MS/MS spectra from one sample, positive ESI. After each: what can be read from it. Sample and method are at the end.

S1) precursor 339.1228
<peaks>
(117.032,9)
(119.050,30) C8H7O+
(131.049,10) C9H7O+
(145.028,55) C9H5O2+
(146.033,8)
(147.044,100) C9H7O2+
(148.046,11)
(149.061,8)
(177.055,71) C10H9O3+
(189.054,10) C11H9O3+
(195.080,12) C14H11O+
(196.083,5)
(223.077,26) C15H11O2+
(255.103,15)
</peaks>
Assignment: Demethoxycurcumin, COc1cc(C=CC(=O)CC(=O)C=Cc2ccc(O)cc2)ccc1O or a close isomer (C20H18O5, [M+H]+). Likely class: Diarylheptanoids. RT = 315 s.
Structure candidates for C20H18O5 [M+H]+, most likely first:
Demethoxycurcumin, COc1cc(C=CC(=O)CC(=O)C=Cc2ccc(O)cc2)ccc1O 0.46
other 0.54

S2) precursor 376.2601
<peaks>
(125.072,3) C6H9N2O+
(126.055,3) C6H8NO2+
(208.144,7) C11H18N3O+
(209.129,26) C11H17N2O2+
(218.129,12) C12H16N3O+
(219.114,3) C12H15N2O2+
(275.176,14) C16H23N2O2+
(292.202,35) C16H26N3O2+
(293.187,19) C16H25N2O3+
(294.191,3)
(302.186,38) C17H24N3O2+
(303.190,6)
(358.248,4) C21H32N3O2+
(376.259,100) C21H34N3O3+ (precursor)
</peaks>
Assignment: Composition C21H34N3O3+; not identified further. RT = 317 s

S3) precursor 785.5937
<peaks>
(135.117,3)
(161.134,3)
(229.195,4)
(237.187,3)
(247.168,6)
(339.268,17) C24H35O+
(340.276,5)
(357.278,100) C24H37O2+
(358.284,19)
(375.290,7) C24H39O3+
(391.117,19)
(392.121,6)
(415.283,26) C26H39O4+
(416.291,8)
</peaks>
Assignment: Composition C48H81O8+; not identified further. Likely class: Steroids and steroid derivatives. RT = 322 s.
Structure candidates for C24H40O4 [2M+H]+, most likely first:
Hyodeoxycholic acid, CC(CCC(=O)O)C1CCC2C3CC(O)C4CC(O)CCC4(C)C3CCC12C 0.27
Deoxycholic acid, CC(CCC(=O)O)C1CCC2C3CCC4CC(O)CCC4(C)C3CC(O)C12C 0.13
CC(CCC(=O)O)C1CCC2C3CCC4CC(O)CCC4(C)C3C(O)CC12C 0.09
ChenoDeoxyCholic acid, CC(CCC(=O)O)C1CCC2C3C(O)CC4CC(O)CCC4(C)C3CCC12C 0.08
1beta,3alpha-Dihydroxy-5beta-cholan-24-oic Acid, CC(CCC(=O)O)C1CCC2C3CCC4CC(O)CC(O)C4(C)C3CCC12C 0.06
other 0.37

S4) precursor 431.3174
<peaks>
(145.102,62) C11H13+
(157.104,32)
(159.116,29) C12H15+
(169.100,34)
(171.118,26) C13H15+
(197.133,34) C15H17+
(225.164,45) C17H21+
(251.181,33)
(269.192,44)
(287.200,39) C19H27O2+
(377.284,37) C27H37O+
(395.296,100) C27H39O2+
(396.297,30)
(413.300,32)
</peaks>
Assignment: Composition C27H43O4+; not identified further. RT = 335 s.
Structure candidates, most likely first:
CC(CCCC(C)C1CCC2C3C(O)CC4CC(O)C(O)CC4(C)C3CC(O)C12C)C(=O)O as [M+H-2H2O]+ 0.13
CC1=C(CCC(C)CO)OC2CC3C4CCC5CC(O)CCC5(C)C4CC(=O)C3(C)C12 as [M+H]+ 0.05
other 0.82

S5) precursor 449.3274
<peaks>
(137.063,13)
(159.116,17)
(175.147,16) C13H19+
(177.165,13)
(189.163,36) C14H21+
(281.228,30)
(287.198,20)
(299.237,12) C21H31O+
(305.211,100) C19H29O3+
(306.216,18)
(317.248,37) C21H33O2+
(318.251,19)
(413.305,15) C27H41O3+
(449.325,18) C27H45O5+ (precursor)
</peaks>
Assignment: Ion C27H45O5+, likely [M+H]+ of C27H44O5; structure open. RT = 336 s.
Structure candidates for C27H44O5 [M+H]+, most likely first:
Digitogenin, CC1CCC2(OC1)OC1C(O)C3C4CCC5CC(O)C(O)CC5(C)C4CCC3(C)C1C2C 0.15
Agigenin, CC1CCC2(OC1)OC1CC3C4CC(O)C5CC(O)C(O)CC5(C)C4CCC3(C)C1C2C 0.09
CC1CCC2(OC1)OC1CC3C4CCC5C(O)C(O)C(O)CC5(C)C4CCC3(C)C1C2C 0.03
other 0.73

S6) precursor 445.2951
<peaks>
(173.096,21) C12H13O+
(181.122,29) C11H17O2+
(183.116,24)
(183.138,21) C11H19O2+
(227.144,32) C16H19O+
(265.160,21)
(283.172,21)
(301.180,27) C19H25O3+
(331.227,32) C21H31O3+
(391.268,21)
(409.274,53) C27H37O3+
(427.284,100) C27H39O4+
(428.286,27)
(445.296,22) C27H41O5+ (precursor)
</peaks>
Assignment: Composition C27H41O5+; not identified further. RT = 343 s

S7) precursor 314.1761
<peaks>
(103.054,38) C8H7+
(129.070,3)
(131.049,100) C9H7O+
(132.051,7)
(135.044,6) C8H7O2+
(138.091,30) C8H12NO+
(149.057,3)
(156.081,3)
(157.065,3)
(161.060,30) C10H9O2+
(162.067,4)
(187.077,5)
(201.089,4)
(314.175,6) C19H24NO3+ (precursor)
</peaks>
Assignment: Composition C19H24NO3+; not identified further. RT = 362 s

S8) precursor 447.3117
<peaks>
(133.101,34) C10H13+
(145.101,29) C11H13+
(159.117,23) C12H15+
(173.132,39) C13H17+
(187.149,37) C14H19+
(279.212,24)
(297.221,48) C21H29O+
(315.232,100) C21H31O2+
(316.235,25)
(411.289,71) C27H39O3+
(412.290,21)
(429.298,67)
(430.301,22)
(447.311,23) C27H43O5+ (precursor)
</peaks>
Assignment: Ion C27H43O5+, likely [M+H]+ of C27H42O5; structure open. RT = 366 s.
Structure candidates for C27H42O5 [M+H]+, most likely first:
CC1CCC2(OC1)OC1CC3C4CCC5CC(O)C(O)CC5(C)C4CC(=O)C3(C)C1C2C 0.25
CC1CCC2(OC1)OC1CC3C4CCC5CC(O)CCC5(C)C4CC(=O)C3(C)C1(O)C2C 0.12
CC1CCC2(OC1)OC1(O)CC3C4CCC5CC(O)CCC5(C)C4CC(=O)C3(C)C1C2C 0.04
other 0.59

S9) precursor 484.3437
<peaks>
(147.116,28)
(161.134,19) C12H17+
(177.126,20)
(187.149,26) C14H19+
(192.102,90) C11H14NO2+
(201.163,32) C15H21+
(211.149,19) C16H19+
(215.180,38) C16H23+
(229.160,29) C16H21O+
(231.175,22) C16H23O+
(321.258,46) C24H33+
(339.268,80) C24H35O+
(448.324,100) C30H42NO2+
(449.322,43)
</peaks>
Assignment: Ion C30H46NO4+, likely [M+H]+ of C30H45NO4; structure open. RT = 369 s.
Structure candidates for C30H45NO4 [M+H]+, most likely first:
CC(CCC(=O)Nc1ccccc1O)C1CCC2C3CCC4CC(O)CCC4(C)C3CC(O)C12C (in silico) 0.13
other 0.87

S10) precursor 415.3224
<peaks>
(107.087,16)
(145.101,27) C11H13+
(147.118,20) C11H15+
(159.119,23)
(161.131,14)
(173.133,16) C13H17+
(199.149,24) C15H19+
(213.165,32)
(227.179,28) C17H23+
(241.196,20) C18H25+
(254.204,19) C19H26+•
(255.209,24)
(397.310,100) C27H41O2+
(398.314,22)
</peaks>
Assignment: [M+H-2H2O]+ of trihydroxycholestanoic acid (C27H46O5); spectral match. CC(CCCC(C)C1CCC2C3C(O)CC4CC(O)CCC4(C)C3CC(O)C12C)C(=O)O. RT = 373 s

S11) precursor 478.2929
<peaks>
(95.086,10) C7H11+
(107.085,8) C8H11+
(121.101,5) C9H13+
(122.103,4)
(147.115,6)
(151.076,7) C9H11O2+
(165.091,19) C10H13O2+
(189.091,4) C12H13O2+
(190.964,6)
(205.124,6)
(214.115,5)
(337.273,100) C21H37O3+
(338.280,18)
(339.276,7)
</peaks>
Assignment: lysophosphatidylethanolamine; LPE 18:2; C23H44NO7P; [M+H]+. RT = 380 s

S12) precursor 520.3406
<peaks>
(86.097,2)
(104.107,17) C5H14NO+
(105.111,1)
(125.000,6) C2H6O4P+
(166.063,1)
(184.073,100) C5H15NO4P+
(185.077,6)
(258.110,2)
(337.273,2)
(502.330,3)
(520.340,10) C26H51NO7P+ (precursor)
</peaks>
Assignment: Lipid: LPC 18:2 (C26H50NO7P, [M+H]+). RT = 398 s

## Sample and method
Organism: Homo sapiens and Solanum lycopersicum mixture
Instrument: maXis
Material: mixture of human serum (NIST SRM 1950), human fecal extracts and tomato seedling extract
Serum percent: 0
Extract: 70/30 methanol/water, SPE Oasis HLB
Study: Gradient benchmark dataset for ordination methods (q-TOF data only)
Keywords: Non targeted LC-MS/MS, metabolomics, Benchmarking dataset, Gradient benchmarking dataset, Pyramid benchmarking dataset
